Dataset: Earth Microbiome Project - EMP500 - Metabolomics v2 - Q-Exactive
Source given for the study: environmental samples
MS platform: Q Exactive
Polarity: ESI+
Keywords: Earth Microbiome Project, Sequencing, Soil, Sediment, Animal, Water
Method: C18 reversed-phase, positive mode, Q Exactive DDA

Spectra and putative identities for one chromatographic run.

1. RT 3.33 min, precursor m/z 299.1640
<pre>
81.0701; 0.10 = C6H9+
99.0442; 0.20 = C5H7O2+
105.0699; 0.10 = C8H9+
107.0491; 0.11 = C7H7O+
131.0854; 0.10 = C10H11+
145.1013; 0.10 = C11H13+
147.0803; 0.13 = C10H11O+
157.1013; 0.11 = C12H13+
195.1174; 0.10 = C15H15+
197.0956; 0.10 = C14H13O+
235.1485; 0.17 = C18H19+ (CH2O2 + H2O lost)
237.1273; 0.13 = C17H17O+ (C2H6O2 lost)
239.1423; 0.17 = C17H19O+ (C2H4O2 lost)
253.1590; 0.21 = C18H21O+ (CH2O2 lost)
263.1429; 0.10 = C19H19O+ (2 H2O lost)
271.1689; 0.12 = C18H23O2+ (CO lost)
281.1535; 0.41 = C19H21O2+ (H2O lost)
299.1636; 1.00 = precursor
</pre>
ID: The ion is C19H23O3+.

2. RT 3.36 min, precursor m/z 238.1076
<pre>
57.0704; 0.13 = C4H9+
85.0649; 0.07 = C5H9O+
126.0549; 1.00 = C6H8NO2+
138.0549; 0.05 = C7H8NO2+
170.0448; 0.09 = C7H8NO4+ (C5H8 lost)
178.0861; 0.03
182.0448; 0.04 = C8H8NO4+ (C4H8 lost)
192.1018; 0.12 = C11H14NO2+ (CH2O2 lost)
202.0862; 0.04 = C12H12NO2+ (2 H2O lost)
220.0969; 0.11 = C12H14NO3+ (H2O lost)
238.1074; 0.30 = precursor
</pre>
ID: Ion C12H16NO4+, likely [M+H]+ of C12H15NO4; structure open.
Possible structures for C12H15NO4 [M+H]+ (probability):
- CC1=CC(=O)C2(OC2C(=O)CC(C)C)C(=O)N1 0.41
- Fruit rot toxin A, CCC(C)C(=O)C1OC12C(=O)C=C(C)N=C2O 0.14
- Isoflavipucine, Cc1cc2c(c(O)n1)OC(C(=O)CC(C)C)O2 0.08
- not listed 0.37

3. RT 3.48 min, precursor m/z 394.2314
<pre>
86.0965; 0.49 = C5H12N+
126.0526; 0.08 = C4H9NNaO2+
128.1069; 0.04 = C7H14NO+
138.0525; 0.05 = C5H9NNaO2+
154.0839; 0.03
193.0950; 0.09 = C8H14N2NaO2+
196.0944; 0.92 = C8H15NNaO3+
210.1488; 0.03
247.1778; 0.06 = C13H24N2NaO+
269.1861; 0.09 = C14H25N2O3+
291.1679; 1.00 = C14H24N2NaO3+
309.1784; 0.38 = C14H26N2NaO4+ (C4H7NO lost)
376.2188; 0.03
</pre>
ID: Ion C18H33N3NaO5+, likely [M+Na]+ of C18H33N3O5; structure open. Likely class: Carboxylic acids and derivatives.

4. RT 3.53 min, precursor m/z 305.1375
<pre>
123.0804; 0.08 = C8H11O+
135.0803; 0.08 = C9H11O+
147.0439; 0.09 = C9H7O2+
151.0392; 0.15 = C8H7O3+
151.0755; 0.11 = C9H11O2+
159.0806; 0.07 = C11H11O+
173.0962; 0.09 = C12H13O+
188.0830; 0.10 = C12H12O2+•
191.1065; 0.12 = C12H15O2+
203.1060; 0.11 = C13H15O2+
227.1069; 0.13 = C15H15O2+ (C2H6O3 lost)
245.1172; 0.71 = C15H17O3+ (C2H4O2 lost)
259.1331; 0.20 = C16H19O3+ (CH2O2 lost)
259.1662; 0.09
269.1536; 0.08
287.1277; 0.57 = C17H19O4+ (H2O lost)
287.1637; 0.18
305.1364; 1.00 = precursor
</pre>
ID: Tentative composition C17H21O5+.

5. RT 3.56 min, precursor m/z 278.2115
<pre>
55.0548; 0.07 = C4H7+
58.0656; 0.01
59.0496; 0.01
83.0493; 0.03 = C5H7O+
91.0542; 0.05 = C7H7+
100.0758; 0.01
101.0597; 0.10 = C5H9O2+
161.0597; 0.03
178.1590; 0.44 = C12H20N+
186.1854; 0.02 = C11H24NO+ (C6H4O lost)
190.0863; 0.01
216.1018; 0.03
232.1334; 0.02
260.1281; 0.06
278.2116; 1.00 = precursor
</pre>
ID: The ion is C17H28NO2+.

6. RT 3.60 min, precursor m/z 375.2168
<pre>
157.1011; 0.12 = C12H13+
169.1012; 0.13 = C13H13+
171.1168; 0.11 = C13H15+
183.1168; 0.09 = C14H15+
185.1325; 0.08 = C14H17+
188.0705; 0.11
197.1325; 0.10 = C15H17+
223.1482; 0.10 = C17H19+
251.1796; 0.08 = C19H23+
265.1589; 0.10 = C19H21O+
283.1696; 0.23 = C19H23O2+ (C3H8O3 lost)
293.1898; 0.13 = C21H25O+ (CH6O4 lost)
301.1805; 0.13 = C19H25O3+ (C3H6O2 lost)
311.2004; 0.41 = C21H27O2+ (CH2O2 + H2O lost)
329.2111; 1.00 = C21H29O3+ (CH2O2 lost)
339.1957; 0.09 = C22H27O3+ (2 H2O lost)
357.2059; 0.25 = C22H29O4+ (H2O lost)
375.2168; 0.74 = precursor
</pre>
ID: The ion is C22H31O5+.

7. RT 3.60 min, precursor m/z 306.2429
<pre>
81.0700; 0.12 = C6H9+
83.0856; 0.10 = C6H11+
109.1011; 0.11 = C8H13+
121.1011; 0.09
145.1010; 0.10 = C11H13+
161.0962; 0.11 = C11H13O+
163.1117; 0.09 = C11H15O+
171.1169; 0.17
175.1118; 0.08 = C12H15O+
189.1274; 0.20 = C13H17O+
213.1636; 0.14 = C16H21+ (C3H11NO2 lost)
227.1797; 0.07 = C17H23+ (C2H9NO2 lost)
229.1948; 0.07 = C17H25+ (C2H7NO2 lost)
253.1950; 0.51 = C19H25+ (2 H2O + NH3 lost)
271.2055; 0.89 = C19H27O+ (H2O + NH3 lost)
288.2324; 0.13 = C19H30NO+ (H2O lost)
289.2159; 0.07 = C19H29O2+ (NH3 lost)
306.2428; 1.00 = precursor
</pre>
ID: The ion is C19H32NO2+.
Possible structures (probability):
- Dehydroepiandrosterone, CC12CCC3C(CC=C4CC(O)CCC43C)C1CCC2=O as [M+NH4]+ 0.30
- CC12CCC3C(C(O)CC4CC(N)CCC43C)C1CCC2=O as [M+H]+ 0.08
- CC12CCC3C(CCC45OC4CCCC35C)C1CCC2=O as [M+NH4]+ 0.04
- CC12CCC3C(CCC4CCC(=O)CC43C)C1CCC2=O as [M+NH4]+ 0.04
- CC12CCC3C(C(=O)CC4CCCCC43C)C1CCC2=O as [M+NH4]+ 0.04
- not listed 0.50

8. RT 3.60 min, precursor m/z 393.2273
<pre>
169.1009; 0.15 = C13H13+
171.1167; 0.16 = C13H15+
189.1272; 0.10 = C13H17O+
197.1323; 0.16 = C15H17+
251.1791; 0.12 = C19H23+
253.1587; 0.20
265.1587; 0.12 = C19H21O+
269.1900; 0.14 = C19H25O+
283.1695; 0.43 = C19H23O2+
287.2006; 0.09 = C19H27O2+
293.1895; 0.14 = C21H25O+
301.1808; 0.14
311.2006; 0.40 = C21H27O2+ (CH6O4 lost)
329.2112; 0.46 = C21H29O3+ (CH2O2 + H2O lost)
347.2218; 0.27 = C21H31O4+ (CH2O2 lost)
357.2059; 0.16 = C22H29O4+ (2 H2O lost)
375.2163; 1.00 = C22H31O5+ (H2O lost)
393.2262; 0.35 = precursor
</pre>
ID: The ion is C22H33O6+.

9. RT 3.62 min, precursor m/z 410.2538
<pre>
70.0655; 0.19
116.0707; 0.15
169.1008; 0.09 = C13H13+
171.1169; 0.10 = C13H15+
253.1586; 0.11
265.1575; 0.07 = C19H21O+
269.1904; 0.07 = C19H25O+
283.1695; 0.28 = C19H23O2+
287.2015; 0.08
293.1899; 0.06 = C21H25O+
301.1815; 0.09
311.2017; 0.29
329.2114; 0.55 = C21H29O3+ (CH7NO3 lost)
339.1938; 0.07
347.2221; 0.09 = C21H31O4+ (CH5NO2 lost)
357.2058; 0.28 = C22H29O4+ (2 H2O + NH3 lost)
375.2166; 1.00 = C22H31O5+ (H2O + NH3 lost)
393.2277; 0.27 = C22H33O6+ (NH3 lost)
</pre>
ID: Ion C22H36NO6+, likely [M+NH4]+ of C22H32O6; structure open.
Possible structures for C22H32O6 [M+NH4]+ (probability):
- CC1C(=O)OC2CC3C4CC(=O)C5(O)CC(O)C(O)CC5(C)C4CCC3(C)C21 0.07
- CC(O)(C=O)C1CCC2(O)C3=CC(=O)C4CC(O)C(O)CC4(C)C3CCC12C 0.07
- Akaeolide, CCCC1C(=O)C2CCC3(C)CC(C)C(O3)C(O)C=C(C)C(=O)CC1OC2=O 0.04
- not listed 0.82

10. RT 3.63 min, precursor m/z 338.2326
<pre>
95.0854; 0.03
109.1012; 0.05 = C8H13+
119.0856; 0.03
147.1169; 0.04 = C11H15+
165.0912; 0.05 = C10H13O2+
167.1062; 0.02
179.1066; 0.08 = C11H15O2+
193.1219; 0.02
215.1795; 0.06 = C16H23+
239.1798; 0.03
257.1900; 0.16 = C18H25O+ (CH7NO3 lost)
275.2007; 1.00 = C18H27O2+ (CH5NO2 lost)
292.2266; 0.04 = C18H30NO2+ (CH2O2 lost)
338.2337; 0.29 = precursor
</pre>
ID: Ion C19H32NO4+, likely [M+NH4]+ of C19H28O4; structure open.
Possible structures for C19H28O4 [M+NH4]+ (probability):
- CC12CCC3C4CCCC(C)(C(=O)O)C4CCC3(CC(=O)O1)C2 0.06
- CC1(C(=O)O)CCCC2(C)C3CCC4CC3(CCC12)CC(=O)O4 0.04
- not listed 0.90

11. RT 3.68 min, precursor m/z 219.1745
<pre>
105.0698; 0.02 = C8H9+
107.0855; 0.02 = C8H11+
119.0855; 0.03 = C9H11+
121.1011; 0.03
131.0854; 0.03 = C10H11+ (C5H12O lost)
133.1012; 0.03 = C10H13+ (C5H10O lost)
135.0805; 0.02 = C9H11O+ (C6H12 lost)
145.1010; 0.03 = C11H13+ (C4H10O lost)
149.0960; 0.04 = C10H13O+ (C5H10 lost)
159.0804; 0.02
159.1167; 0.06 = C12H15+ (C3H8O lost)
161.0963; 0.03 = C11H13O+ (C4H10 lost)
161.1325; 0.02 = C12H17+ (C3H6O lost)
173.1325; 0.04 = C13H17+ (C2H6O lost)
189.0905; 0.02
201.1273; 0.03
203.1429; 0.18 = C14H19O+ (CH4 lost)
219.1741; 1.00 = precursor
</pre>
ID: The ion is C15H23O+.
Possible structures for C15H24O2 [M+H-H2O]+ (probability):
- 3,5-Di-tert-butyl-4-hydroxybenzyl alcohol, CC(C)(C)c1cc(CO)cc(C(C)(C)C)c1O 0.20
- not listed 0.80

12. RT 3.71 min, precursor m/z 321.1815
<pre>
55.0548; 0.11 = C4H7+
83.0857; 0.21 = C6H11+
95.0855; 0.03
108.0807; 0.60 = C7H10N+
126.0913; 0.45 = C7H12NO+
134.0965; 0.05 = C9H12N+
136.0757; 0.21 = C8H10NO+
150.0913; 0.80 = C9H12NO+
165.0911; 0.02
168.1019; 1.00 = C9H14NO2+
178.0863; 0.61 = C10H12NO2+
196.0968; 0.27 = C10H14NO3+
233.1655; 0.06 = C14H21N2O+ (C3H4O3 lost)
261.1617; 0.04
275.1756; 0.30 = C16H23N2O2+ (CH2O2 lost)
285.1569; 0.03
293.1859; 0.09 = C16H25N2O3+ (CO lost)
303.1697; 0.27 = C17H23N2O3+ (H2O lost)
</pre>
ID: Ion C17H25N2O4+, likely [M+H]+ of C17H24N2O4; structure open.

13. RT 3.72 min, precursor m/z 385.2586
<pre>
69.0338; 0.33 = C4H5O+
81.0700; 0.07 = C6H9+
83.0492; 0.07 = C5H7O+
85.0285; 0.07 = C4H5O2+
95.0855; 0.10 = C7H11+
99.0440; 0.07 = C5H7O2+
107.0855; 0.09 = C8H11+
109.1011; 0.08 = C8H13+
123.1168; 0.08 = C9H15+
125.0961; 0.17 = C8H13O+
129.0545; 0.07 = C6H9O3+
133.1011; 0.06 = C10H13+
135.1168; 0.14 = C10H15+
147.0651; 0.15 = C6H11O4+
147.1167; 0.09 = C11H15+
163.1481; 0.15 = C12H19+
203.1794; 0.16 = C15H23+
221.1900; 1.00 = C15H25O+
</pre>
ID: The ion is C21H37O6+.

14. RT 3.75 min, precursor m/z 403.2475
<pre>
85.0649; 0.15 = C5H9O+
95.0856; 0.12 = C7H11+
99.0440; 0.12 = C5H7O2+
101.0597; 0.11 = C5H9O2+
107.0854; 0.10 = C8H11+
119.0854; 0.12 = C9H11+
133.1012; 0.11 = C10H13+
135.0803; 0.11 = C9H11O+
145.1011; 0.14 = C11H13+
147.0802; 0.10 = C10H11O+
159.1166; 0.10 = C12H15+
161.0958; 0.11 = C11H13O+
183.1167; 0.11 = C14H15+
331.2058; 0.16 = C24H27O+ (H8O4 lost)
349.2165; 0.35 = C24H29O2+ (3 H2O lost)
367.2267; 0.30 = C24H31O3+ (2 H2O lost)
385.2373; 0.43 = C24H33O4+ (H2O lost)
403.2496; 1.00 = precursor
</pre>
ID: The ion is C24H35O5+. Likely class: Steroids and steroid derivatives.

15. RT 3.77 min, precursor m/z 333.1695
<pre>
105.0699; 0.04
107.0855; 0.06 = C8H11+
109.0649; 0.04 = C7H9O+
121.0646; 0.04 = C8H9O+
121.1010; 0.04
131.0491; 0.05 = C9H7O+
213.0910; 0.06 = C14H13O2+
227.1066; 0.10 = C15H15O2+
228.1146; 0.10
229.1224; 0.55 = C15H17O2+
243.1378; 0.17 = C16H19O2+ (C3H6O3 lost)
270.1249; 0.06
271.1329; 0.29 = C17H19O3+ (C2H6O2 lost)
273.1486; 0.46 = C17H21O3+ (C2H4O2 lost)
287.1643; 0.07 = C18H23O3+ (CH2O2 lost)
315.1591; 1.00 = C19H23O4+ (H2O lost)
315.1928; 0.05
333.1688; 0.44 = precursor
</pre>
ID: The ion is C19H25O5+.

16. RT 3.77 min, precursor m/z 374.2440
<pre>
110.0713; 0.17 = C5H8N3+
156.0769; 0.70 = C6H10N3O2+
203.1430; 0.03
219.1745; 1.00 = C15H23O+
374.2427; 0.07 = precursor
</pre>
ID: Ion C21H32N3O3+, likely [M+H]+ of C21H31N3O3; structure open. Likely class: Carboxylic acids and derivatives.
Possible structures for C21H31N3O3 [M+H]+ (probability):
- CC(C)(C)c1cc(CNC(Cc2cnc[nH]2)C(=O)O)cc(C(C)(C)C)c1O (in silico) 0.20
- not listed 0.80

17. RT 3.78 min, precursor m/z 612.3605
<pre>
58.0656; 0.89 = C3H8N+
70.0654; 0.24 = C4H8N+
86.0601; 0.32 = C4H8NO+
86.0965; 0.39 = C5H12N+
114.0550; 1.00 = C5H8NO2+
157.0972; 0.23 = C7H13N2O2+
168.1019; 0.11 = C9H14NO2+
183.1492; 0.24 = C10H19N2O+
184.0971; 0.11 = C9H14NO3+
199.1438; 0.11 = C10H19N2O2+
204.0867; 0.40 = C8H14NO5+
212.0916; 0.29 = C10H14NO4+
289.1393; 0.63 = C12H21N2O6+
301.1391; 0.11 = C13H21N2O6+
386.1912; 0.26 = C17H28N3O7+
471.2825; 0.24
499.2763; 0.27 = C23H39N4O8+
612.3602; 0.12 = precursor
</pre>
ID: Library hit: Destruxin Ed1; C29H49N5O9; [M+H]+; C(O)C(O)CC1OC(=O)CCNC(=O)C(C)N(C)C(=O)C(C(C)C)N(C)C(=O)C(C(C)CC)NC(=O)C2CCCN2C1=O. Isomers are not excluded. (Organic acids and derivatives > Peptidomimetics)

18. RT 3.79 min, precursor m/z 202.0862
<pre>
103.0542; 0.05 = C8H7+ (C4H5NO2 lost)
104.0494; 0.03
115.0543; 0.04 = C9H7+ (C3H5NO2 lost)
129.0698; 0.14 = C10H9+ (C2H3NO2 lost)
141.0698; 0.21 = C11H9+ (CH3NO2 lost)
156.0809; 1.00 = C11H10N+ (CH2O2 lost)
157.0651; 0.03
158.0965; 0.18 = C11H12N+ (CO2 lost)
174.0910; 0.04 = C11H12NO+ (CO lost)
184.0756; 0.15 = C12H10NO+ (H2O lost)
202.0865; 0.34 = precursor
</pre>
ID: The ion is C12H12NO2+.

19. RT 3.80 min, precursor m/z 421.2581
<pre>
95.0855; 0.19 = C7H11+
107.0856; 0.23 = C8H11+
123.0803; 0.38 = C8H11O+
145.1010; 0.29 = C11H13+
181.0492; 0.17
197.1323; 0.23 = C15H17+
208.0728; 0.20
307.2051; 0.40 = C22H27O+
321.2211; 0.40 = C23H29O+
325.2160; 0.37
331.2051; 0.23 = C24H27O+ (H10O5 lost)
339.2317; 0.46 = C23H31O2+ (CH6O4 lost)
349.2159; 0.78 = C24H29O2+ (H8O4 lost)
357.2428; 0.31 = C23H33O3+ (CH2O2 + H2O lost)
367.2267; 0.72 = C24H31O3+ (3 H2O lost)
385.2374; 0.70 = C24H33O4+ (2 H2O lost)
403.2481; 0.62 = C24H35O5+ (H2O lost)
421.2610; 1.00 = precursor
</pre>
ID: Level 3: related to the [M+H]+ ion of a known compound, CC(CCC(=O)O)C1CCC2C3C(=O)C(O)C4CC(O)CCC4(C)C3CCC12C, with +O -H2 (+13.9793 Da). That gives C24H36O6 ([M+H]+). The scaffold is a hypothesis.

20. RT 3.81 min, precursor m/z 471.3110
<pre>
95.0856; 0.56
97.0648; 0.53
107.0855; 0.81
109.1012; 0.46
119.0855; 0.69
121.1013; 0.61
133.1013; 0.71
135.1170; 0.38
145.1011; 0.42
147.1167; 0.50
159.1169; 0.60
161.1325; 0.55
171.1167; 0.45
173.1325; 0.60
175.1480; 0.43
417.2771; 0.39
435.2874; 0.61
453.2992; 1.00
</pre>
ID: Unknown.

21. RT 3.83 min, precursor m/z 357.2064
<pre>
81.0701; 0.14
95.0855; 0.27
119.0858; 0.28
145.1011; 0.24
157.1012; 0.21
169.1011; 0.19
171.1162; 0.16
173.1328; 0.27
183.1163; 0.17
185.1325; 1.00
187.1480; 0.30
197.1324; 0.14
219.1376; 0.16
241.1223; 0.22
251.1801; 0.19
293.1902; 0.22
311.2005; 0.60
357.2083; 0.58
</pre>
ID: No annotation.

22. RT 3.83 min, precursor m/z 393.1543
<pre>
107.0491; 0.13 = C7H7O+
109.0648; 0.16 = C7H9O+
123.0442; 0.07 = C7H7O2+
137.0597; 0.23 = C8H9O2+
141.0910; 0.12 = C8H13O2+
152.0468; 0.07
154.0624; 0.16 = C8H10O3+•
155.0703; 0.25 = C8H11O3+
163.0389; 0.09 = C9H7O3+
165.0546; 0.12 = C9H9O3+
167.0703; 0.61 = C9H11O3+
169.0860; 0.13 = C9H13O3+
181.0494; 0.57 = C9H9O4+
181.0850; 0.08 = C10H13O3+
195.0651; 0.40 = C10H11O4+
196.0729; 1.00 = C10H12O4+•
197.0442; 0.19 = C9H9O5+
197.0807; 0.60 = C10H13O4+
</pre>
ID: The ion is C20H25O8+.

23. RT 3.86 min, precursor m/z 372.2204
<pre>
67.0546; 0.72 = C5H7+
71.0495; 0.25 = C4H7O+
79.0544; 0.34 = C6H7+
81.0700; 1.00 = C6H9+
85.0649; 0.29 = C5H9O+
87.0264; 0.29 = C4H7S+
93.0699; 0.66 = C7H9+
95.0855; 0.61 = C7H11+
99.0805; 0.34 = C6H11O+
107.0855; 0.44 = C8H11+
109.1012; 0.24 = C8H13+
121.1012; 0.98
135.1168; 0.98 = C10H15+
149.1326; 0.35 = C11H17+
211.1148; 0.25 = C12H19OS+
277.2160; 0.50 = C18H29O2+ (CH5NO2S lost)
311.2038; 0.69 = C18H31O2S+ (CH3NO2 lost)
372.2192; 0.80 = precursor
</pre>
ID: Tentative composition C19H34NO4S+.

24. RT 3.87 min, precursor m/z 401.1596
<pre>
69.0338; 0.22 = C4H5O+
107.0491; 0.23 = C7H7O+
121.1012; 0.28
144.0808; 0.23
147.0652; 0.19 = C6H11O4+
159.0807; 0.18 = C11H11O+
163.1117; 0.30 = C11H15O+
165.0761; 0.19 = C6H13O5+
167.0703; 1.00 = C9H11O3+
181.1223; 0.49 = C11H17O2+
217.0860; 0.52 = C13H13O3+
247.0966; 0.19 = C14H15O4+
265.1429; 0.34 = C15H21O4+
315.0866; 0.31 = C17H15O6+ (C5H10O lost)
330.1099; 0.53 = C18H18O6+•
351.1224; 0.22 = C21H19O5+ (CH6O2 lost)
365.2106; 0.41
383.1492; 0.37 = C22H23O6+ (H2O lost)
</pre>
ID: Tentative composition C22H25O7+. Likely class: Furanoid lignans.

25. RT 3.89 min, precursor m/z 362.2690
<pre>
81.0701; 0.11 = C6H9+
95.0856; 0.10 = C7H11+
107.0854; 0.08 = C8H11+
109.1012; 0.18 = C8H13+
119.0855; 0.09 = C9H11+
135.1167; 0.07 = C10H15+
147.1169; 0.10 = C11H15+
149.1324; 0.08 = C11H17+
163.1481; 0.43 = C12H19+
171.1166; 0.11 = C13H15+
253.1951; 0.22 = C19H25+
255.2111; 0.08 = C19H27+
281.2264; 0.51 = C21H29+ (CH7NO3 lost)
299.2369; 1.00 = C21H31O+ (CH5NO2 lost)
316.2636; 0.49 = C21H34NO+ (CH2O2 lost)
327.2319; 0.42 = C22H31O2+ (H2O + NH3 lost)
344.2585; 0.71 = C22H34NO2+ (H2O lost)
362.2691; 0.42 = precursor
</pre>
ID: The ion is C22H36NO3+.

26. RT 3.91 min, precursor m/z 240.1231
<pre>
126.0553; 0.02
138.0549; 0.18 = C7H8NO2+
152.0341; 0.08 = C7H6NO3+ (C5H12O lost)
166.0496; 0.05 = C8H8NO3+ (C4H10O lost)
170.0448; 1.00 = C7H8NO4+ (C5H10 lost)
170.0951; 0.03
180.1749; 0.03
194.1170; 0.03
204.1018; 0.10 = C12H14NO2+ (2 H2O lost)
222.1125; 0.50 = C12H16NO3+ (H2O lost)
240.1210; 0.03 = precursor
</pre>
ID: Ion C12H18NO4+, likely [M+H]+ of C12H17NO4; structure open. Likely class: Organooxygen compounds.

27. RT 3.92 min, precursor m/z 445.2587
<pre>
101.0234; 0.18 = C4H5O3+
157.1011; 0.14 = C12H13+
163.1117; 0.14 = C11H15O+
171.1169; 0.12 = C13H15+
181.1221; 0.11 = C11H17O2+
185.0962; 0.12 = C13H13O+
199.1116; 0.14 = C14H15O+
207.1379; 0.14 = C13H19O2+
213.1272; 0.11 = C15H17O+
217.1223; 0.11 = C14H17O2+
327.2336; 0.10
331.2050; 0.12 = C24H27O+
349.2159; 0.20 = C24H29O2+ (C2H8O4 lost)
373.2165; 0.20 = C26H29O2+ (H8O4 lost)
391.2268; 0.44 = C26H31O3+ (3 H2O lost)
409.2372; 1.00 = C26H33O4+ (2 H2O lost)
427.2473; 0.24 = C26H35O5+ (H2O lost)
445.2582; 0.16 = precursor
</pre>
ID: The ion is C26H37O6+.

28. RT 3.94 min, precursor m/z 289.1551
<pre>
100.1120; 0.04 = C6H14N+
146.0599; 0.32 = C9H8NO+
172.0392; 0.08 = C10H6NO2+
184.0755; 0.10 = C12H10NO+
185.0694; 0.03
198.0548; 0.03
215.0814; 0.03
216.0655; 0.13 = C12H10NO3+ (C4H11N lost)
226.1227; 0.05 = C15H16NO+ (CH5NO2 lost)
228.1382; 0.52 = C15H18NO+ (CH3NO2 lost)
229.1335; 1.00 = C14H17N2O+ (C2H4O2 lost)
243.1489; 0.04
254.1174; 0.07 = C16H16NO2+ (H2O + NH3 lost)
271.1433; 0.02
271.1698; 0.03
272.1277; 0.04
289.1546; 0.94 = precursor
</pre>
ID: Ion C16H21N2O3+, likely [M+H]+ of C16H20N2O3; structure open.

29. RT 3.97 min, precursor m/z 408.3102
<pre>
81.0700; 0.23 = C6H9+
95.0855; 0.22 = C7H11+
107.0854; 0.22 = C8H11+
109.1012; 0.21 = C8H13+
119.0857; 0.14 = C9H11+
121.1010; 0.18
133.1011; 0.12 = C10H13+
135.1165; 0.21 = C10H15+
145.1008; 0.12 = C11H13+
147.1169; 0.23 = C11H15+
149.1324; 0.18 = C11H17+
159.1167; 0.12 = C12H15+
161.1327; 0.18 = C12H17+
330.2782; 0.13 = C22H36NO+ (C2H6O3 lost)
355.2627; 0.67 = C24H35O2+ (2 H2O + NH3 lost)
372.2910; 0.16
373.2732; 0.74 = C24H37O3+ (H2O + NH3 lost)
390.3007; 1.00 = C24H40NO3+ (H2O lost)
</pre>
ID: The ion is C24H42NO4+. Likely class: Steroids and steroid derivatives.
